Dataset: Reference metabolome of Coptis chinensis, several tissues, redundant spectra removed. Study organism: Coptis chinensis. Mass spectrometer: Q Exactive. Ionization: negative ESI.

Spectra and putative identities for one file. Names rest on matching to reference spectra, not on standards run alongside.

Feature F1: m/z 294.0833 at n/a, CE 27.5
0-5% at m/z 131.0462 174.0404 207.0334.
5-20% at m/z 88.0404 [C3H6NO2-] 115.0034 [C4H3O4-] 120.0125 204.0517 [C7H10NO6-] 294.0851 [precursor].
50-100% at m/z 132.0302 [C4H6NO4-].
Assignment: The ion is C10H16NO9-.

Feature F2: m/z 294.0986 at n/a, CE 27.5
5-20% at m/z 55.0187 [C3H3O-] 59.0137 [C2H3O2-] 83.0138 [C4H3O2-] 95.0138 [C5H3O2-] 99.0086 [C4H3O3-] 131.0374 143.0350 159.0296 [C6H7O5-].
20-50% at m/z 73.0294 [C3H5O2-] 85.0294 [C4H5O2-] 113.0244 [C5H5O3-].
50-100% at m/z 71.0138 [C3H3O2-] 101.0243 [C4H5O3-] 161.0455 [C6H9O5-].
Assignment: Level 2: Prulaurasin | C14H17NO6 | [M-H]- | N#CC(OC1OC(CO)C(O)C(O)C1O)c1ccccc1 No standard was run, so an isomer is possible.

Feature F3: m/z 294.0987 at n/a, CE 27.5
0-5% at m/z 82.0299 91.0555 [C7H7-] 141.0432 162.0281 188.0718 222.0770 232.0974 262.0724 266.0470.
5-20% at m/z 109.0169 [C5H3NO2-•] 116.0505 [C8H6N-] 147.0461 [C9H7O2-] 156.0817 [C11H10N-] 172.0769 [C11H10NO-] 189.0441 [C10H7NO3-•] 202.0516 [C11H8NO3-] 218.0829 [C12H12NO3-] 234.0772 [C12H12NO4-] 244.0618 [C13H10NO4-] 279.0546.
20-50% at m/z 72.9930 [C2HO3-] 81.0220 [C4H3NO-•] 204.0669 [C11H10NO3-] 248.0930 [C13H14NO4-] 276.0882 [C14H14NO5-] 278.0459 294.1021.
50-100% at m/z 200.0719 [C12H10NO2-].
Assignment: The ion is C14H16NO6-.

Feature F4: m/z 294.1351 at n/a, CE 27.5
0-5% at m/z 57.0347 [C3H5O-] 71.0503 151.0271 190.8344 202.1704.
5-20% at m/z 223.1337 [C13H19O3-].
20-50% at m/z 179.1441 [C12H19O-].
50-100% at m/z 294.1353 [precursor].
Assignment: C15H20NO5- fits the precursor and fragments; [M-H]- of C15H21NO5. Structure not assigned.

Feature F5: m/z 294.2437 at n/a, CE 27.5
0-5% at m/z 59.0138 [C2H3O2-] 66.0348 [C4H4N-] 80.0505 [C5H6N-] 250.2538 [C17H32N-] 253.2176 [C16H29O2-] 276.2334 [C18H30NO-].
50-100% at m/z 294.2441 [precursor].
Assignment: C18H32NO2-; most likely C18H33NO2 as [M-H]-. No structure assigned.

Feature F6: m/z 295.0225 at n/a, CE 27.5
0-5% at m/z 72.9930 [C2HO3-] 123.0450 135.0453 277.0125 295.0228 [precursor].
5-20% at m/z 179.0349 197.0457 [C9H9O5-].
20-50% at m/z 78.9590 [O3P-].
50-100% at m/z 96.9695 [H2O4P-].
Assignment: C9H12O9P-; most likely C9H13O9P as [M-H]-. No structure assigned.

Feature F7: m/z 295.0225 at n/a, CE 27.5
0-5% at m/z 59.0137 72.9930 [C2HO3-] 277.0126 295.0223 [precursor].
5-20% at m/z 179.0348 197.0455 [C9H9O5-].
20-50% at m/z 78.9590 [O3P-].
50-100% at m/z 96.9695 [H2O4P-].
Assignment: C9H12O9P-; most likely C9H13O9P as [M-H]-. No structure assigned.

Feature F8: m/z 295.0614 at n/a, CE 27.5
5-20% at m/z 207.0450 267.0662 [C16H11O4-].
20-50% at m/z 208.0531 [C14H8O2-•] 252.0430 [C15H8O4-•].
50-100% at m/z 280.0378 295.0613 [precursor].
Assignment: C17H11O5-; most likely C17H12O5 as [M-H]-. No structure assigned.
Candidates for C17H12O5 [M-H]-, with the chance of each: 2-(4-hydroxy-3-methoxyphenyl)cyclohepta[b]pyran-4,9-dione, COc1cc(-c2cc(=O)c3ccccc(=O)c3o2)ccc1O, p=0.07; 3-hydroxy-2-(4-methoxyphenyl)cyclohepta[b]pyran-4,9-dione, COc1ccc(-c2oc3c(=O)ccccc3c(=O)c2O)cc1, p=0.03; none of these, p=0.90

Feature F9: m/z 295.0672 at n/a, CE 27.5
0-5% at m/z 69.0347 73.0293 83.0141 85.0296 88.0404 95.0137 99.0085 131.0348 131.0459 143.0352 205.0341 205.0544 235.0466 276.8380.
5-20% at m/z 72.9930 [C2HO3-] 161.0453 [C6H9O5-] 295.0642 [precursor].
20-50% at m/z 101.0245 [C4H5O3-] 113.0243 [C5H5O3-] 115.0036 [C4H3O4-] 119.0349 [C4H7O4-] 132.0303 133.0142 [C4H5O5-] 133.0338.
50-100% at m/z 59.0138 [C2H3O2-] 71.0138 [C3H3O2-] 89.0244 [C3H5O3-] 179.0561 [C6H11O6-].
Assignment: The ion is C10H15O10-.

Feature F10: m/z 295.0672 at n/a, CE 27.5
0-5% at m/z 59.0138 [C2H3O2-].
5-20% at m/z 89.0244 [C3H5O3-] 120.9966.
20-50% at m/z 71.0138 [C3H3O2-] 295.0676 [precursor].
50-100% at m/z 115.0036 [C4H3O4-].
Assignment: The ion is C10H15O10-.

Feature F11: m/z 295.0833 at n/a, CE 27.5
0-5% at m/z 59.0137 66.0308 85.9719 99.0089 103.9999 139.0038 158.0482 176.0477 221.0453.
5-20% at m/z 191.0366 203.0351 [C11H7O4-] 235.0614 [C12H11O5-].
20-50% at m/z 247.0246 [C12H7O6-] 265.0360 [C12H9O7-] 280.0587 [C13H12O7-•].
50-100% at m/z 262.0483 [C13H10O6-•] 277.0719 [C14H13O6-] 295.0823 [precursor].
Assignment: Level 4: C14H15O7-.

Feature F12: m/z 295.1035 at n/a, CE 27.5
0-5% at m/z 95.0137 97.0297 114.0195 143.0353 164.0459.
5-20% at m/z 85.0294 [C4H5O2-] 115.0400 [C5H7O3-] 179.0558 [C6H11O6-].
20-50% at m/z 71.0138 [C3H3O2-] 101.0244 [C4H5O3-] 113.0242 [C5H5O3-] 119.0348 [C4H7O4-].
50-100% at m/z 59.0138 [C2H3O2-] 89.0243 [C3H5O3-] 295.1036 [precursor].
Assignment: C11H19O9-; most likely C11H20O9 as [M-H]-. No structure assigned.

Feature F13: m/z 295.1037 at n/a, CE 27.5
0-5% at m/z 78.9590 85.0294 [C4H5O2-] 95.0136 133.0502 179.0559.
5-20% at m/z 96.9695 113.0245 [C5H5O3-] 119.0349 [C4H7O4-].
20-50% at m/z 71.0138 [C3H3O2-] 89.0244 [C3H5O3-] 101.0244 [C4H5O3-].
50-100% at m/z 59.0138 [C2H3O2-] 295.1036 [precursor].
Assignment: The ion is C11H19O9-.

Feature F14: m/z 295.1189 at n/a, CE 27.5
0-5% at m/z 59.0137 73.0294 119.0713 178.0265 249.0770 [C13H13O5-] 277.2193.
5-20% at m/z 133.0294 [C8H5O2-] 134.0374 [C8H6O2-•] 149.0609 [C9H9O2-] 177.0198 [C9H5O4-] 179.0354 [C9H7O4-] 193.0509 [C10H9O4-].
20-50% at m/z 160.0165.
50-100% at m/z 175.0401 [C10H7O3-] 280.0953 [C14H16O6-•] 295.1193 [precursor].
Assignment: C15H19O6-; most likely C15H20O6 as [M-H]-. No structure assigned.

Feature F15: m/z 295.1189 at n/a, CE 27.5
0-5% at m/z 57.0346 59.0138 [C2H3O2-] 71.0500 83.0503 85.0294 109.0294 115.0401 123.0816 [C8H11O-] 137.0606 137.0973 147.8731 163.1127 164.0479 207.1386 [C13H19O2-].
5-20% at m/z 111.0450 [C6H7O2-] 121.0657 [C8H9O-] 139.0762 [C8H11O2-] 149.0972 [C10H13O-] 165.0917 [C10H13O2-] 171.1181 [C13H15-] 208.0380 223.0612 [C11H11O5-].
20-50% at m/z 95.0501 [C6H7O-] 113.0609 [C6H9O2-].
50-100% at m/z 189.1288 [C13H17O-] 251.1292 [C14H19O4-] 295.1187 [precursor].
Assignment: C15H19O6-; most likely C15H20O6 as [M-H]-. No structure assigned. Class: Prenol lipids.
Candidates for C15H20O6 [M-H]-, with the chance of each: CC(C=CC1(O)C2(C)CC(O)CC1(C)C(=O)O2)=CC(=O)O, p=0.10; none of these, p=0.90

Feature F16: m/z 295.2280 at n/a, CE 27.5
0-5% at m/z 84.0956 101.1251 116.9514 127.1129 [C8H15O-] 136.0132 155.1442 [C10H19O-] 231.2119 277.2170 [C18H29O2-].
5-20% at m/z 141.1288 [C9H17O-] 249.2225 [C17H29O-].
50-100% at m/z 295.2281 [precursor].
Assignment: Lipid FA 18:2;O (C18H32O3, [M-H]-), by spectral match. (fatty acid)

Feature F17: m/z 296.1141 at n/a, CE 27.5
0-5% at m/z 162.0925 [C10H12NO-] 176.0566 178.0874.
5-20% at m/z 87.0088 [C3H3O3-] 107.0504 [C7H7O-] 119.0500 [C8H7O-] 130.0508 [C5H8NO3-] 136.0766 [C8H10NO-] 206.0824 [C11H12NO3-].
20-50% at m/z 89.0244 [C3H5O3-] 224.0929 [C11H14NO4-].
50-100% at m/z 88.0403 [C3H6NO2-] 208.0980 [C11H14NO3-] 296.1141 [precursor].
Assignment: The ion is C14H18NO6-.

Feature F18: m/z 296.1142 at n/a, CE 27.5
0-5% at m/z 162.0927 176.0559 178.0882 [C10H12NO2-] 206.0826.
5-20% at m/z 87.0089 107.0502 [C7H7O-] 119.0502 [C8H7O-] 130.0511 136.0765 [C8H10NO-].
20-50% at m/z 89.0244 224.0929 [C11H14NO4-].
50-100% at m/z 88.0403 [C3H6NO2-] 208.0980 [C11H14NO3-] 296.1140 [precursor].
Assignment: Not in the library, but it fragments like N-Lactoyl-tyrosine (N-Lac-Tyr) (CC(O)C(O)=NC(Cc1ccc(O)cc1)C(=O)O) offset by +44.0262 = +C2H4O. So [M-H]- of C14H19NO6. The formula is firmer than the structure.
